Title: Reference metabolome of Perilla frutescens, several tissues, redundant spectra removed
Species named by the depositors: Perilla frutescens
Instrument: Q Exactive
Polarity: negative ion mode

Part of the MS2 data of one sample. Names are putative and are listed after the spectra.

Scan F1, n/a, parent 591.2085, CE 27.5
59.014:8[C2H3O2-] 121.030:4 135.046:8[C8H7O2-] 136.017:35[C7H4O3-•] 137.025:7[C7H5O3-] 151.004:10 151.040:46[C8H7O3-] 166.027:30[C8H6O4-•] 179.035:6[C9H7O4-] 181.051:37[C9H9O4-] 357.098:12 372.121:6 387.145:100[C21H23O7-] 388.148:11 547.276:6 591.207:6[precursor]
Scan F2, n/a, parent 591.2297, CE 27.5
59.014:39[C2H3O2-] 71.014:24[C3H3O2-] 85.030:6[C4H5O2-] 87.009:10[C3H3O3-] 89.024:25[C3H5O3-] 101.024:16[C4H5O3-] 107.050:5[C7H7O-] 113.025:11[C5H5O3-] 119.035:8[C4H7O4-] 161.046:10[C6H9O5-] 161.097:9[C11H13O-] 179.056:18[C6H11O6-] 187.113:16[C13H15O-] 189.092:7[C12H13O2-] 205.123:9[C13H17O2-] 249.113:16[C14H17O4-] 341.109:15[C12H21O11-] 591.230:100[precursor]
Scan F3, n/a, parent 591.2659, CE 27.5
59.014:73[C2H3O2-] 71.014:22[C3H3O2-] 73.029:24[C3H5O2-] 83.014:7[C4H3O2-] 89.024:5[C3H5O3-] 101.025:19[C4H5O3-] 109.029:19[C6H5O2-] 113.025:5[C5H5O3-] 119.050:5[C8H7O-] 135.045:11[C8H7O2-] 137.025:5[C7H5O3-] 147.045:8[C9H7O2-] 159.045:26[C10H7O2-] 161.046:5[C6H9O5-] 269.082:12[C16H13O4-] 529.266:9[C26H41O11- loss of CH2O3] 547.276:100[C26H43O12- loss of CO2] 548.280:12
Scan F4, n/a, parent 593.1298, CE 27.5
121.030:100[C7H5O2-] 165.019:4[C8H5O4-] 209.045:59[C10H9O5-] 505.113:3 549.104:7[C28H21O12- loss of C2H4O] 593.129:11[precursor]
Scan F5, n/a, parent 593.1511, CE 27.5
117.035:5[C8H5O-] 135.045:3[C8H7O2-] 283.061:3 295.061:6 296.068:3 297.077:22 311.055:3 323.056:4[C18H11O6-] 325.072:10 328.059:3 337.072:3[C19H13O6-] 353.067:46[C19H13O7-] 354.070:4 365.067:5[C20H13O7-] 383.077:26[C20H15O8-] 473.109:17[C23H21O11- loss of C4H8O4] 503.120:4[C24H23O12- loss of C3H6O3] 593.151:100[precursor]
Scan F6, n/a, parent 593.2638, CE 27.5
61.988:4 71.014:6[C3H3O2-] 78.986:5[CH3O2S-] 79.957:29 80.965:47[HO3S-] 85.029:3[C4H5O2-] 94.981:11[CH3O3S-] 122.976:3[C2H3O4S-] 134.976:4[C3H3O4S-] 148.991:4[C4H5O4S-] 152.986:5[C3H5O5S-] 164.986:7[C4H5O5S-] 206.996:3[C6H7O6S-] 225.007:13[C6H9O7S-] 241.002:3[C6H9O8S-] 299.044:3 371.064:3 593.264:100[precursor]
Scan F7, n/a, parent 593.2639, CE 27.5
59.014:3[C2H3O2-] 61.988:11 71.014:6[C3H3O2-] 78.986:6[CH3O2S-] 79.957:9 80.965:62[HO3S-] 94.981:15[CH3O3S-] 101.024:3[C4H5O3-] 121.030:4[C7H5O2-] 122.976:4[C2H3O4S-] 125.024:3[C6H5O3-] 134.976:4[C3H3O4S-] 148.991:5[C4H5O4S-] 152.986:7[C3H5O5S-] 164.986:11[C4H5O5S-] 225.008:14[C6H9O7S-] 299.044:3 593.264:100[precursor]
Scan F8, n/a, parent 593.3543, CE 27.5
59.014:100[C2H3O2-] 71.014:8[C3H3O2-] 85.029:5[C4H5O2-] 101.024:4 113.025:5[C5H5O3-] 135.045:4[C8H7O2-] 299.259:3 345.301:10 489.343:45[C26H49O8- loss of C3H4O4] 490.346:5 507.354:10[C26H51O9- loss of C3H2O3]
Scan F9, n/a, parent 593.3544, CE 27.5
57.034:7[C3H5O-] 59.014:100[C2H3O2-] 71.014:29[C3H3O2-] 73.029:8[C3H5O2-] 83.014:6[C4H3O2-] 85.030:15[C4H5O2-] 95.014:6[C5H3O2-] 101.025:16[C4H5O3-] 113.025:16[C5H5O3-] 135.045:7[C8H7O2-] 143.035:5[C6H7O4-] 145.029:7[C9H5O2-] 161.024:6[C9H5O3-] 345.300:17 489.343:81[C26H49O8- loss of C3H4O4] 490.346:9 507.353:54 508.356:8
Scan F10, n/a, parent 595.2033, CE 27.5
59.014:100[C2H3O2-] 71.014:10[C3H3O2-] 85.030:5[C4H5O2-] 89.024:5[C3H5O3-] 101.024:6[C4H5O3-] 104.035:4 121.029:5[C7H5O2-] 135.045:4 137.024:4[C7H5O3-] 153.020:4 161.024:9[C9H5O3-] 162.032:7 177.055:5[C10H9O3-] 195.103:4 239.092:14[C12H15O5-] 433.113:5 590.653:3
Scan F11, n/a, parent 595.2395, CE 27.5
59.014:38[C2H3O2-] 99.045:8[C5H7O2-] 117.035:9[C8H5O-] 119.050:46[C8H7O-] 133.066:14[C9H9O-] 145.030:45[C9H5O2-] 161.024:9[C9H5O3-] 161.061:32[C10H9O2-] 163.040:46[C9H7O3-] 177.056:12[C10H9O3-] 205.051:28[C11H9O4-] 209.118:24[C12H17O3-] 235.061:18[C12H11O5-] 265.072:37[C13H13O6-] 269.139:100[C14H21O5-] 325.093:10[C15H17O8-] 449.203:21[C20H33O11- loss of C9H6O2] 595.239:51[precursor]
Scan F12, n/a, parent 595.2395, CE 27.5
59.014:31[C2H3O2-] 99.045:7[C5H7O2-] 117.034:7[C8H5O-] 119.050:44[C8H7O-] 133.066:14[C9H9O-] 145.030:41[C9H5O2-] 161.061:31[C10H9O2-] 163.040:48[C9H7O3-] 177.056:12[C10H9O3-] 205.051:30[C11H9O4-] 207.139:8[C13H19O2-] 209.118:22[C12H17O3-] 235.061:14[C12H11O5-] 265.072:35[C13H13O6-] 269.139:100[C14H21O5-] 325.093:12[C15H17O8-] 449.203:22[C20H33O11- loss of C9H6O2] 595.240:58[precursor]
Scan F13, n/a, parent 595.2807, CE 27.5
61.988:9 71.014:7[C3H3O2-] 78.986:5[CH3O2S-] 79.957:8 80.965:51[HO3S-] 85.029:3[C4H5O2-] 94.981:12[CH3O3S-] 106.981:2[C2H3O3S-] 121.030:5[C7H5O2-] 122.976:3[C2H3O4S-] 134.976:4[C3H3O4S-] 148.991:5[C4H5O4S-] 152.987:4[C3H5O5S-] 164.986:8[C4H5O5S-] 209.045:2[C10H9O5-] 225.007:14[C6H9O7S-] 299.045:3[C9H15O9S-] 595.279:100[precursor]
Scan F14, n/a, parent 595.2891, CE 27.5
61.988:3 78.959:69[O3P-] 96.970:15[H2O4P-] 152.996:71[C3H6O5P-] 241.012:32[C6H10O8P-] 279.233:66[C18H31O2-] 280.237:4 315.048:11 415.226:7[C21H36O6P- loss of C6H12O6] 433.236:5[C21H38O7P- loss of C6H10O5] 595.289:100[precursor]
Scan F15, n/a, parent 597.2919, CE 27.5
59.014:68[C2H3O2-] 71.014:17[C3H3O2-] 72.993:13[C2HO3-] 89.024:10[C3H5O3-] 101.024:11[C4H5O3-] 133.030:12[C8H5O2-] 134.037:13[C8H6O2-•] 135.046:17[C8H7O2-] 161.025:39[C9H5O3-] 165.128:13[C11H17O-] 179.035:14[C9H7O4-] 183.139:26[C11H19O2-] 193.051:12[C10H9O4-] 207.102:9[C12H15O3-] 227.129:13[C12H19O4-] 387.166:48[C18H27O9-] 579.283:8[C30H43O11- loss of H2O] 597.292:100[precursor]
Scan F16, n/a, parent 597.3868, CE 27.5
59.014:4[C2H3O2-] 61.988:4 71.014:1[C3H3O2-] 75.009:1[C2H3O3-] 81.035:12[C5H5O-] 83.050:37[C5H7O-] 100.077:5[C5H10NO-] 116.051:2[C8H6N-] 137.025:1 199.182:7[C11H23N2O-] 225.161:8[C12H21N2O2-] 243.171:22[C12H23N2O3-] 353.209:6[C18H29N2O5-] 451.327:2 469.339:13[C24H45N4O5- loss of C6H8O3] 470.344:1 579.375:3 597.387:100[precursor]
Scan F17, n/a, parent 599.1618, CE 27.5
70.055:4 93.035:45[C6H5O-] 137.024:100[C7H5O3-] 299.077:15[C13H15O8-]
Scan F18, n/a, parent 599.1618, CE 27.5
93.035:46[C6H5O-] 137.024:100[C7H5O3-] 299.077:14[C13H15O8-]
Scan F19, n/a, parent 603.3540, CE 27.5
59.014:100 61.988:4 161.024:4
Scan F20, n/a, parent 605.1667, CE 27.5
133.030:24[C8H5O2-] 151.040:3 161.024:100[C9H5O3-] 162.028:4 313.072:33[C17H13O6-] 453.119:5[C24H21O9- loss of C8H8O3]

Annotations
F1 (591.2085): Ion C29H35O13-, likely [M-H]- of C29H36O13; structure open. Likely class: Lignan glycosides.
F2 (591.2297): Composition C26H39O15-; not identified further.
F3 (591.2659): Composition C27H43O14-; not identified further. (p = 0.96)
F4 (593.1298): Ion C30H25O13-, likely [M-H]- of C30H26O13; structure open.
Possible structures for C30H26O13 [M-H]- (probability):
- 29% O=C(O)c1ccc(C(=O)OCCOC(=O)c2ccc(C(=O)OCCOC(=O)c3ccc(C(=O)OCCO)cc3)cc2)cc1
- 71% something else
F5 (593.1511): Putatively Vicenin 2 (C27H30O15, [M-H]-): O=c1cc(-c2ccc(O)cc2)oc2c(C3OC(CO)C(O)C(O)C3O)c(O)c(C3OC(CO)C(O)C(O)C3O)c(O)c12. Compound class: Phenylpropanoids and polyketides / Flavonoids.
F6 (593.2638): Ion C27H45O12S-, likely [M-H]- of C27H46O12S; structure open. (p = 0.96)
F7 (593.2639): Composition C27H45O12S-; not identified further. (p = 0.97)
F8 (593.3543): Ion C29H53O12-, likely [M-H]- of C29H54O12; structure open. (p = 0.95)
F9 (593.3544): Ion C29H53O12-, likely [M-H]- of C29H54O12; structure open. (p = 0.95)
F10 (595.2033): Composition C28H35O14-; not identified further. (p = 0.93)
F11 (595.2395): Composition C29H39O13-; not identified further. (p = 0.99)
F12 (595.2395): Ion C29H39O13-, likely [M-H]- of C29H40O13; structure open.
F13 (595.2807): Composition C27H47O12S-; not identified further. Likely class: Glycerolipids. (p = 0.96)
F14 (595.2891): Level 3: LPI 18:2 | C27H49O12P | [M-H]-.
F15 (597.2919): Ion C30H45O12-, likely [M-H]- of C30H46O12; structure open. (p = 0.92)
F16 (597.3868): Ion C30H53N4O8-, likely [M-H]- of C30H54N4O8; structure open. Likely class: Fatty Acyls.
Possible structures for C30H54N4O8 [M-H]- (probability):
- 16% O=C(O)CCCCC(=O)NCCCCCCNC(=O)CCCCC(=O)NCCCCCCNC(=O)CCCCC(=O)O (in silico)
- 7% O=C(O)CCCCCNC(=O)CCCCCNC(=O)CCCCCNC(=O)CCCCCNC(=O)CCCCC(=O)O
- 77% something else
F17 (599.1618): Composition C26H31O16-; not identified further.
Possible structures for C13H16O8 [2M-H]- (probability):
- 24% Benzoic acid + 1O, O-Hex, O=C(O)c1ccccc1OC1OC(CO)C(O)C(O)C1O
- 76% something else
F18 (599.1618): Composition C26H31O16-; not identified further. (p = 1.00).
Possible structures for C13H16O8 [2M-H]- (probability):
- 24% Benzoic acid + 1O, O-Hex, O=C(O)c1ccccc1OC1OC(CO)C(O)C(O)C1O
- 76% something else
F19 (603.3540): No annotation.
F20 (605.1667): Best ion formula, uncertain: C32H29O12-.
